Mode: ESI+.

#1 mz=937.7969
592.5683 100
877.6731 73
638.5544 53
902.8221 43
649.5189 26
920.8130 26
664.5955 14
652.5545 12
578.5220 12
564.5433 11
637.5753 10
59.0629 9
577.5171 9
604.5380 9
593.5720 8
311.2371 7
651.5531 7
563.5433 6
The ion is C59H105N2O6+. Another ion of the same compound would help confirm this. Retention 616 s.
Fragment ions: 651.5531 C40H75O6+ | 638.5544 C42H72NO3+ | 637.5753 C40H77O5+ | 592.5683 C38H74NO3+ | 311.2371 C22H31O+

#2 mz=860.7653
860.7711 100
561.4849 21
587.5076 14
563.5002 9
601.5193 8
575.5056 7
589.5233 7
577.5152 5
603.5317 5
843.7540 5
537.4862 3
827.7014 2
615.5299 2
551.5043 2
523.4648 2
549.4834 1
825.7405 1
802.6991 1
The ion is C54H102NO6+. Class: Glycerolipids. Retention 618 s.
Fragment ions: 860.7711 C54H102NO6+ precursor | 603.5317 C39H71O4+ | 601.5193 C39H69O4+ | 577.5152 C37H69O4+ | 575.5056 C37H67O4+ | 563.5002 C36H67O4+ | 561.4849 C36H65O4+ | 551.5043 C35H67O4+ | 537.4862 C34H65O4+

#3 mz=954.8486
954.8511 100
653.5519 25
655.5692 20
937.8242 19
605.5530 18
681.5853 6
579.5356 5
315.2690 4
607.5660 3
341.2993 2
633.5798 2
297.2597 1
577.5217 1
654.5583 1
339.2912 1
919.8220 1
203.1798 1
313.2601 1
The ion is C61H112NO6+. Class: Glycerolipids. Retention 646 s.
Fragment ions: 954.8511 C61H112NO6+ precursor | 937.8242 C61H109O6+ | 681.5853 C45H77O4+ | 655.5692 C43H75O4+ | 653.5519 C43H73O4+ | 633.5798 C41H77O4+ | 607.5660 C39H75O4+ | 579.5356 C37H71O4+ | 315.2690 C22H35O+ | 297.2597 C22H33+

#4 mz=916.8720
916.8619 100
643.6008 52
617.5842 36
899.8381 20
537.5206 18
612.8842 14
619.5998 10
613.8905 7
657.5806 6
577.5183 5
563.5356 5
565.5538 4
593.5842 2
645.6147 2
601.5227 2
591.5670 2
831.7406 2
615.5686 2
Likely formula C59H110O5 ([M+NH4]+, ion C59H114NO5+). Class: Glycerolipids. Retention 674 s.
Fragment ions: 916.8619 C59H114NO5+ precursor | 899.8381 C59H111O5+ | 645.6147 C43H81O3+ | 643.6008 C43H79O3+ | 619.5998 C41H79O3+ | 617.5842 C41H77O3+ | 593.5842 C39H77O3+ | 591.5670 C39H75O3+ | 577.5183 C37H69O4+ | 565.5538 C37H73O3+ | 563.5356 C37H71O3+ | 537.5206 C35H69O3+

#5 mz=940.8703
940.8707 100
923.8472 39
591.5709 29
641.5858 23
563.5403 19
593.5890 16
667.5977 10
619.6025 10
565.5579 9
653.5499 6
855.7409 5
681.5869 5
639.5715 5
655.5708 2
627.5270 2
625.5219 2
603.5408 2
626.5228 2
The ion is C61H114NO5+. Class: Glycerolipids. Retention 666 s.
Fragment ions: 940.8707 C61H114NO5+ precursor | 923.8472 C61H111O5+ | 667.5977 C45H79O3+ | 641.5858 C43H77O3+ | 639.5715 C43H75O3+ | 619.6025 C41H79O3+ | 593.5890 C39H77O3+ | 591.5709 C39H75O3+ | 563.5403 C37H71O3+

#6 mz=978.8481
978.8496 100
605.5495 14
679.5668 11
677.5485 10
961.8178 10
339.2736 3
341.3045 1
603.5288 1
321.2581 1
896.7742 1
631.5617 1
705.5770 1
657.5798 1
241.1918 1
[M+NH4]+ of TG 60:7, C63H108O6 (rule-based lipid annotation). Retention 639 s.
Fragment ions: 978.8496 C63H112NO6+ precursor | 961.8178 C63H109O6+ | 896.7742 C57H102NO6+ | 705.5770 C47H77O4+ | 679.5668 C45H75O4+ | 677.5485 C45H73O4+ | 657.5798 C43H77O4+ | 631.5617 C41H75O4+ | 605.5495 C39H73O4+ | 341.3045 C21H41O3+ | 321.2581 C24H33+

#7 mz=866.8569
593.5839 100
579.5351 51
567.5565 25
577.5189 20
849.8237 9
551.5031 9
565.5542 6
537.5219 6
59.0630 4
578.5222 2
The ion is C55H112NO5+. Class: Glycerolipids. Retention 686 s.
Fragment ions: 849.8237 C55H109O5+ | 593.5839 C39H77O3+ | 565.5542 C37H73O3+ | 537.5219 C35H69O3+

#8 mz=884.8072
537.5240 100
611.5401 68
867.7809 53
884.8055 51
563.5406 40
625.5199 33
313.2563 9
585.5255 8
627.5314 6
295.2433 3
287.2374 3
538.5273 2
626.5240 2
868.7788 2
Likely formula C57H102O5 ([M+NH4]+, ion C57H106NO5+). Class: Glycerolipids. Retention 640 s.
Fragment ions: 884.8055 C57H106NO5+ precursor | 867.7809 C57H103O5+ | 627.5314 C41H71O4+ | 611.5401 C41H71O3+ | 585.5255 C39H69O3+ | 563.5406 C37H71O3+ | 537.5240 C35H69O3+

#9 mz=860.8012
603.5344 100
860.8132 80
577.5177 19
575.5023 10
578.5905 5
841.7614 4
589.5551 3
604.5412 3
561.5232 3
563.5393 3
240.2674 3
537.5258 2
Likely formula C55H102O5 ([M+NH4]+, ion C55H106NO5+). Class: Glycerolipids. Retention 656 s.
Fragment ions: 860.8132 C55H106NO5+ precursor | 603.5344 C39H71O4+ | 578.5905 C38H76NO2+ | 577.5177 C37H69O4+ | 575.5023 C37H67O4+

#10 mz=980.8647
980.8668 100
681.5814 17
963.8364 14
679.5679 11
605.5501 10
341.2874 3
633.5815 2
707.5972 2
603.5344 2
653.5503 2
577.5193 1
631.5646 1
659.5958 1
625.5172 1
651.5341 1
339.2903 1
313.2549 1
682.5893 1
triacylglycerol; TG 60:6; C63H110O6; [M+NH4]+. Retention 647 s.
Fragment ions: 980.8668 C63H114NO6+ precursor | 963.8364 C63H111O6+ | 707.5972 C47H79O4+ | 681.5814 C45H77O4+ | 679.5679 C45H75O4+ | 659.5958 C43H79O4+ | 653.5503 C43H73O4+ | 651.5341 C43H71O4+ | 633.5815 C41H77O4+ | 631.5646 C41H75O4+ | 625.5172 C41H69O4+ | 605.5501 C39H73O4+ | 603.5344 C39H71O4+ | 577.5193 C37H69O4+

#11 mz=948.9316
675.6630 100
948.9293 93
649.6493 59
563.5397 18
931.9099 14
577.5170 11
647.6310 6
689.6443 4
Best ion formula, uncertain: C61H122NO5+. Retention 721 s.
Fragment ions: 948.9293 C61H122NO5+ precursor | 931.9099 C61H119O5+ | 675.6630 C45H87O3+ | 649.6493 C43H85O3+ | 647.6310 C43H83O3+ | 563.5397 C37H71O3+

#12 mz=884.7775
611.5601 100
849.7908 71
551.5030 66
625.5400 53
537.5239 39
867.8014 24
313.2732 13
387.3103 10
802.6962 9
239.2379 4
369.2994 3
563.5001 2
Best ion formula, uncertain: C56H102NO6+. Retention 616 s.
Fragment ions: 802.6962 C50H92NO6+ | 625.5400 C38H73O6+ | 611.5601 C38H75O5+ | 551.5030 C35H67O4+ | 537.5239 C35H69O3+ | 387.3103 C22H43O5+ | 313.2732 C19H37O3+

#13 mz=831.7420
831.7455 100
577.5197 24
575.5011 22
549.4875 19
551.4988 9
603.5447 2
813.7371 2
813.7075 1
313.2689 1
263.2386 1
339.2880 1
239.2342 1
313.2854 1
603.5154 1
Likely formula C53H98O6 ([M+H]+, ion C53H99O6+). Class: Glycerolipids. Retention 622 s.
Fragment ions: 831.7455 C53H99O6+ precursor | 813.7371 C53H97O5+ | 577.5197 C37H69O4+ | 575.5011 C37H67O4+ | 549.4875 C35H65O4+

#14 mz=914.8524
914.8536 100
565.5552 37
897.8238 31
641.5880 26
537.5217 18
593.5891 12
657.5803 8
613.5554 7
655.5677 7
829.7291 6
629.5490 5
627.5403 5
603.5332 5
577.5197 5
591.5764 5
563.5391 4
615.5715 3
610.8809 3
The ion is C59H112NO5+. Class: Glycerolipids. Retention 666 s.
Fragment ions: 914.8536 C59H112NO5+ precursor | 897.8238 C59H109O5+ | 657.5803 C43H77O4+ | 641.5880 C43H77O3+ | 629.5490 C41H73O4+ | 615.5715 C41H75O3+ | 613.5554 C41H73O3+ | 603.5332 C39H71O4+ | 577.5197 C37H69O4+ | 565.5552 C37H73O3+ | 563.5391 C37H71O3+ | 537.5217 C35H69O3+

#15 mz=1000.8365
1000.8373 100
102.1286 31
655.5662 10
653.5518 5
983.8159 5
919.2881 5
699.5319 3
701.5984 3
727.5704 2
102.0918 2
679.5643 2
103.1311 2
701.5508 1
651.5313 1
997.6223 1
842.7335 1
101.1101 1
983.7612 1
The ion is C65H110NO6+. Class: Glycerolipids. Retention 624 s.
Fragment ions: 1000.8373 C65H110NO6+ precursor | 727.5704 C49H75O4+ | 701.5508 C47H73O4+ | 699.5319 C47H71O4+ | 679.5643 C45H75O4+ | 655.5662 C43H75O4+ | 653.5518 C43H73O4+

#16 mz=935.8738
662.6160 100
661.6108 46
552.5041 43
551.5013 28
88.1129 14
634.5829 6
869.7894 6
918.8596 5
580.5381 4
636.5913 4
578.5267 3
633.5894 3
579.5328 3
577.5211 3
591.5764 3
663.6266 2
The ion is C58H115N2O6+. Another ion of the same compound would help confirm this. Retention 669 s.
Fragment ions: 551.5013 C35H67O4+ | 88.1129 C5H14N+

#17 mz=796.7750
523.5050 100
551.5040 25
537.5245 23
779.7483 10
Likely formula C50H98O5 ([M+NH4]+, ion C50H102NO5+). Retention 647 s.
Fragment ions: 779.7483 C50H99O5+ | 537.5245 C35H69O3+ | 523.5050 C34H67O3+

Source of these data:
Source: Mus musculus
Run details: method: QTOF positive mode; treatment: palmitate + oleate; material: macrophages; genotype: RAGE knockout
Data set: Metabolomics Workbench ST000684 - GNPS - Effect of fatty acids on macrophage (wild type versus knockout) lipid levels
